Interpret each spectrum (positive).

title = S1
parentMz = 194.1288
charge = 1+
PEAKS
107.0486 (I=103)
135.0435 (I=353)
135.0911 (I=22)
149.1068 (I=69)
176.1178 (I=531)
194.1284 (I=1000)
The ion is C10H16N3O+. Elutes at 1.9 min.
Fragment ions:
194.1284 = precursor
176.1178 = C10H14N3+
149.1068 = C9H13N2+
135.0911 = C8H11N2+
107.0486 = C7H7O+

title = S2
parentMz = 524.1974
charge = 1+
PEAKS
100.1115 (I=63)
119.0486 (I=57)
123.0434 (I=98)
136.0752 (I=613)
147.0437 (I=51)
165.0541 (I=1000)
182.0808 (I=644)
The ion is best explained as C21H34NO14+. Elutes at 1.9 min.
Fragment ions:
182.0808 = C9H12NO3+
165.0541 = C9H9O3+
147.0437 = C9H7O2+
123.0434 = C7H7O2+
119.0486 = C8H7O+

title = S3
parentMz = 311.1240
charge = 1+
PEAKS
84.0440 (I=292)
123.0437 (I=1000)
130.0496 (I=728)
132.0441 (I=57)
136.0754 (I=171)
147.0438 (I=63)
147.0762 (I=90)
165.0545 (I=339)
C14H19N2O6+; most likely C14H18N2O6 as [M+H]+. No structure assigned. Elutes at 1.9 min.
Structure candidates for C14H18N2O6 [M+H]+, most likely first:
NC(CCC(=O)NC(CC(=O)O)c1ccc(O)cc1)C(=O)O (in silico): 0.14
other: 0.86
Fragment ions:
165.0545 = C9H9O3+
147.0762 = C5H11N2O3+
147.0438 = C9H7O2+
136.0754 = C8H10NO+
132.0441 = C8H6NO+
130.0496 = C5H8NO3+
123.0437 = C7H7O2+
84.0440 = C4H6NO+

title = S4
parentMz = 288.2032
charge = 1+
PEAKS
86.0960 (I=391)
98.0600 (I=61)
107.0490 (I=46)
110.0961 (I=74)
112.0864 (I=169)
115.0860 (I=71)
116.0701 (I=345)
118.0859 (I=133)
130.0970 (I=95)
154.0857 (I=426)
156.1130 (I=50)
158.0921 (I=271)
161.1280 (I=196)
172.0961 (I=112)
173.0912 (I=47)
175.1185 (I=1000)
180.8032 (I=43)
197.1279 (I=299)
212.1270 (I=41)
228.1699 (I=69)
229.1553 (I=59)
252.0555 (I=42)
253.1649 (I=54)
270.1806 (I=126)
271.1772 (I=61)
C12H26N5O3+; most likely C12H25N5O3 as [M+H]+. No structure assigned. Elutes at 2.7 min.
Structure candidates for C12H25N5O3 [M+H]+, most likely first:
LR dipeptide, CC(C)CC(N)C(=O)NC(CCCN=C(N)N)C(=O)O: 0.10
isoleucylarginine, CCC(C)C(N)C(=O)NC(CCCN=C(N)N)C(=O)O: 0.07
other: 0.83
Fragment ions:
253.1649 = C12H21N4O2+
228.1699 = C11H22N3O2+
197.1279 = C10H17N2O2+
175.1185 = C6H15N4O2+
173.0912 = C7H13N2O3+
172.0961 = C8H14NO3+
161.1280 = C7H17N2O2+
158.0921 = C6H12N3O2+
156.1130 = C7H14N3O+
154.0857 = C8H12NO2+
130.0970 = C5H12N3O+
118.0859 = C5H12NO2+
116.0701 = C5H10NO2+
115.0860 = C5H11N2O+
112.0864 = C5H10N3+
110.0961 = C7H12N+
107.0490 = C7H7O+
98.0600 = C5H8NO+
86.0960 = C5H12N+

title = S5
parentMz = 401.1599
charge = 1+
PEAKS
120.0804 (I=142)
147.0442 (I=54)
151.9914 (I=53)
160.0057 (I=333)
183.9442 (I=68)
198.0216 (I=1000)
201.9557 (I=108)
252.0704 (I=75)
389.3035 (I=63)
No confident match or formula. Elutes at 2.0 min.

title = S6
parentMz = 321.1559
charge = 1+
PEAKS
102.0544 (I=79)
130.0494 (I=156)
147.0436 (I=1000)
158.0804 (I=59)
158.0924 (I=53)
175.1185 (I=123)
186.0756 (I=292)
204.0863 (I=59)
C15H21N4O4+; most likely C15H20N4O4 as [M+H]+. No structure assigned. Elutes at 2.0 min.
Structure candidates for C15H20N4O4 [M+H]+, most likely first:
N=C(N)NCCCC(NC(=O)C=Cc1ccc(O)cc1)C(=O)O (in silico): 0.11
NC(N)=NCCCC(N)C(=O)OC(=O)C=Cc1ccc(O)cc1: 0.04
N=C(NCCCC(N)C(=O)O)NC(=O)C=Cc1ccc(O)cc1 (in silico): 0.04
other: 0.81
Fragment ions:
186.0756 = C8H12NO4+
175.1185 = C6H15N4O2+
158.0924 = C6H12N3O2+
158.0804 = C7H12NO3+
147.0436 = C9H7O2+
130.0494 = C5H8NO3+
102.0544 = C4H8NO2+

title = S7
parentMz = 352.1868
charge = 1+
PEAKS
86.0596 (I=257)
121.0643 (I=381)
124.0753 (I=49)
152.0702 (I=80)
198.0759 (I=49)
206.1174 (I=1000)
C17H26N3O5+; most likely C17H25N3O5 as [M+H]+. No structure assigned. Elutes at 2.1 min.
Structure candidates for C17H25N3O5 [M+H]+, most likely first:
NC(CCC(=O)NCCCC(=O)NCCc1ccc(O)cc1)C(=O)O (in silico): 0.22
other: 0.78
Fragment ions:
206.1174 = C12H16NO2+
198.0759 = C9H12NO4+
152.0702 = C8H10NO2+
124.0753 = C7H10NO+
121.0643 = C8H9O+
86.0596 = C4H8NO+

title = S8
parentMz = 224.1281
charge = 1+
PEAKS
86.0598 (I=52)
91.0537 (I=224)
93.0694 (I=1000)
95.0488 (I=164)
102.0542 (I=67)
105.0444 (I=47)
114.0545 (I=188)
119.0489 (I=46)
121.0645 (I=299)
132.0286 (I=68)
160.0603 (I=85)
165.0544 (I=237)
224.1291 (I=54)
The ion is C12H18NO3+. Elutes at 1.8 min.
Fragment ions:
224.1291 = precursor
165.0544 = C9H9O3+
121.0645 = C8H9O+
119.0489 = C8H7O+
114.0545 = C5H8NO2+
102.0542 = C4H8NO2+
95.0488 = C6H7O+
93.0694 = C7H9+
91.0537 = C7H7+
86.0598 = C4H8NO+

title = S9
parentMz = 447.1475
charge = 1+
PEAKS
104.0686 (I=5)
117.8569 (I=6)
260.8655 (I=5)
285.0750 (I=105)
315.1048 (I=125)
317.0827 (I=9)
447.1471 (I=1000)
C17H28NaO12+; most likely C17H28O12 as [M+Na]+. No structure assigned. This ion alone may not settle the call. Elutes at 2.1 min.
Fragment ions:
447.1471 = precursor
317.0827 = C11H18NaO9+
315.1048 = C12H20NaO8+

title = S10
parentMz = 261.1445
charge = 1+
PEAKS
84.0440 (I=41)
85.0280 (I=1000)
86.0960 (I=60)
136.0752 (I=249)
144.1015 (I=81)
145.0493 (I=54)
C11H21N2O5+; most likely C11H20N2O5 as [M+H]+. No structure assigned. Elutes at 1.9 min.
Fragment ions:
145.0493 = C6H9O4+
144.1015 = C7H14NO2+
136.0752 = C8H10NO+
86.0960 = C5H12N+
85.0280 = C4H5O2+
84.0440 = C4H6NO+

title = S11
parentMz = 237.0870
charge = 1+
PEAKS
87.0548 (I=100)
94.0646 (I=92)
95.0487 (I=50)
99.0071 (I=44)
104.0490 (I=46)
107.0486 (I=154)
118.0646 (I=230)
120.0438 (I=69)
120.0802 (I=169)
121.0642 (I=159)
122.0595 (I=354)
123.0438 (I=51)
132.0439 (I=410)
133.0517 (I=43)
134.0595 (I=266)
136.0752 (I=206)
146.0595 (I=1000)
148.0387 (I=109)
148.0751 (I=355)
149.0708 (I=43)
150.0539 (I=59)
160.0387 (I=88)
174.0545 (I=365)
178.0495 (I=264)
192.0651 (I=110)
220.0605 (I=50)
C11H13N2O4+; most likely C11H12N2O4 as [M+H]+. No structure assigned. Elutes at 1.9 min.
Structure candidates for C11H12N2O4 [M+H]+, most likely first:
Formylkynurenine, NC(CC(=O)c1ccccc1NC=O)C(=O)O: 0.20
NC(=O)CC(NC=C1C=CC=CC1=O)C(=O)O (in silico): 0.13
other: 0.67
Fragment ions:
220.0605 = C11H10NO4+
192.0651 = C10H10NO3+
178.0495 = C9H8NO3+
174.0545 = C10H8NO2+
160.0387 = C9H6NO2+
150.0539 = C8H8NO2+
149.0708 = C8H9N2O+
148.0751 = C9H10NO+
148.0387 = C8H6NO2+
146.0595 = C9H8NO+
136.0752 = C8H10NO+
134.0595 = C8H8NO+
132.0439 = C8H6NO+
123.0438 = C7H7O2+
122.0595 = C7H8NO+
121.0642 = C8H9O+
120.0802 = C8H10N+
120.0438 = C7H6NO+
118.0646 = C8H8N+
107.0486 = C7H7O+
104.0490 = C7H6N+
99.0071 = C4H3O3+
95.0487 = C6H7O+
94.0646 = C6H8N+
87.0548 = C3H7N2O+

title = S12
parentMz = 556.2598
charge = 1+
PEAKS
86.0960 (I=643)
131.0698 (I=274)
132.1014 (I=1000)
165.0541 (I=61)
Ion formula probably C23H42NO14+. Elutes at 1.9 min.
Fragment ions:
165.0541 = C9H9O3+
132.1014 = C6H14NO2+
131.0698 = C6H11O3+
86.0960 = C5H12N+

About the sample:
Organism or sample type: Sorghum bicolor
Instrument: Orbitrap Fusion
Method: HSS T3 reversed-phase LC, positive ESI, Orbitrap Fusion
Strain: accession PI29
Material: root
Dataset: Sorghum Root Metabolomics
Accession: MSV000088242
